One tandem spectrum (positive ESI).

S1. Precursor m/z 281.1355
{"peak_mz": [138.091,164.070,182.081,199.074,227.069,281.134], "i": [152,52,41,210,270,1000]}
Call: Unassigned. Retention time: 1119 s.

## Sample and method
Organism: Streptomyces coelicolor
Acquired on: Diones UltiMate 3000
Preparation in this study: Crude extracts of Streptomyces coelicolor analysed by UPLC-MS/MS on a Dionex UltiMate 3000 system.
Title: Streptomyces data August 2019
Keywords: Streptomyces
Accession: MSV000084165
